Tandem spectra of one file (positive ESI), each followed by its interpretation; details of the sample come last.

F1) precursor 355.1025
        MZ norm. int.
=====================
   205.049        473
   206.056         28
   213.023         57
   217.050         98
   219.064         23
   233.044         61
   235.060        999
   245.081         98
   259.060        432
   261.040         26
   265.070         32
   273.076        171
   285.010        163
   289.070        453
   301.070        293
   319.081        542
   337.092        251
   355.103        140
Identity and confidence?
[M+H]+ of C16H18O9. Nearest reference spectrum Isobiflorin, Cc1cc(=O)c2c(O)cc(O)c(C3OC(CO)C(O)C(O)C3O)c2o1; the fit is partial, so an isomer is as likely. (Organic oxygen compounds > Organooxygen compounds). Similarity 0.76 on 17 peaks. Retention time: 0.9 min.
Fragment ions: m/z 205.049 C11H9O4+; m/z 217.050 C12H9O4+; m/z 233.044 C12H9O5+; m/z 235.060 C12H11O5+; m/z 245.081 C14H13O4+; m/z 259.060 C14H11O5+; m/z 265.070 C13H13O6+; m/z 273.076 C15H13O5+; m/z 289.070 C15H13O6+; m/z 301.070 C16H13O6+; m/z 319.081 C16H15O7+; m/z 337.092 C16H17O8+; m/z 355.103 C16H19O9+ (precursor)

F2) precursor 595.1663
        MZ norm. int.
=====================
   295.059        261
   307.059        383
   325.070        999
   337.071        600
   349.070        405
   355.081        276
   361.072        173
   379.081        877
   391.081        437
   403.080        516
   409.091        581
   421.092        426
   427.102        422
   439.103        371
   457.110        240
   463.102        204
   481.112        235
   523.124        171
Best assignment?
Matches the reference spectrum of Vicenin 2. Formula C27H30O15, ion [M+H]+, structure O=c1cc(-c2ccc(O)cc2)oc2c(C3OC(CO)C(O)C(O)C3O)c(O)c(C3OC(CO)C(O)C(O)C3O)c(O)c12. Retention time: 2.2 min.
Fragment ions: m/z 295.059 C17H11O5+; m/z 307.059 C18H11O5+; m/z 325.070 C18H13O6+; m/z 337.071 C19H13O6+; m/z 355.081 C19H15O7+; m/z 427.102 C22H19O9+; m/z 463.102 C25H19O9+; m/z 481.112 C25H21O10+; m/z 523.124 C27H23O11+

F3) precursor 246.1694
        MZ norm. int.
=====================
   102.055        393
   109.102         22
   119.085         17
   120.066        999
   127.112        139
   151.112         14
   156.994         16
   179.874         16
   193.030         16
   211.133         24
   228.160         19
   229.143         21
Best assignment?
[M+H]+ of Thr-C8:0 (C12H23NO4); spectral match. CCCCCCCC(=O)NC(C(=O)O)C(C)O Isomers are not excluded. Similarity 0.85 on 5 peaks. Retention time: 3.2 min.
Fragment ions: m/z 102.055 C4H8NO2+; m/z 109.102 C8H13+; m/z 120.066 C4H10NO3+; m/z 127.112 C8H15O+; m/z 228.160 C12H22NO3+

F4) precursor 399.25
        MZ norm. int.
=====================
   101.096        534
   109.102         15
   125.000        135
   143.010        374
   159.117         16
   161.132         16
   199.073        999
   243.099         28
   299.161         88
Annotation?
C18H39O7P, [M+H]+: Tri(butoxyethyl)phosphate or an isomer (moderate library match). CCCCOCCOP(=O)(OCCOCCCC)OCCOCCCC. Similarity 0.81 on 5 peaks. Retention time: 5.5 min.
Fragment ions: m/z 125.000 C2H6O4P+; m/z 143.010 C2H8O5P+; m/z 199.073 C6H16O5P+; m/z 243.099 C8H20O6P+; m/z 299.161 C12H28O6P+

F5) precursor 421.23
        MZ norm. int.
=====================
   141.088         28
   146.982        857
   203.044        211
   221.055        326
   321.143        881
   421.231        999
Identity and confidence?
Tri(butoxyethyl)phosphate, C18H39O7P, [M+Na]+, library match (level 2). SMILES CCCCOCCOP(=O)(OCCOCCCC)OCCOCCCC. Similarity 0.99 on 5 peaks. Retention time: 5.5 min.
Fragment ions: m/z 141.088 C6H14NaO2+; m/z 146.982 C2H5NaO4P+; m/z 203.044 C6H13NaO4P+; m/z 221.055 C6H15NaO5P+; m/z 321.143 C12H27NaO6P+; m/z 421.231 C18H39NaO7P+ (precursor)

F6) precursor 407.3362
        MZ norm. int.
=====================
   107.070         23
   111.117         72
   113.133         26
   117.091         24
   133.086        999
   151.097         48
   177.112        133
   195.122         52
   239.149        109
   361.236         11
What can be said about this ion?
Formula C22H46O6, ion [M+H]+. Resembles Laureth-5 (C(O)COCCOCCOCCOCCOCCCCCCCCCCCC) but not peak for peak; possibly an isomer. Branching and double-bond position are not determined by this spectrum. (Organooxygen compounds). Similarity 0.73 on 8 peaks. Retention time: 5.6 min.
Fragment ions: m/z 111.117 C8H15+; m/z 113.133 C8H17+; m/z 117.091 C6H13O2+; m/z 151.097 C6H15O4+; m/z 195.122 C8H19O5+; m/z 239.149 C10H23O6+

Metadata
The study covers: Homo sapiens, Felis catus
Acquired on: qExactive
Extract: 70% methanol swab extract
Method: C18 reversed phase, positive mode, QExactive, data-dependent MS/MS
Study: Fermentation Festival Samples GNPS
MassIVE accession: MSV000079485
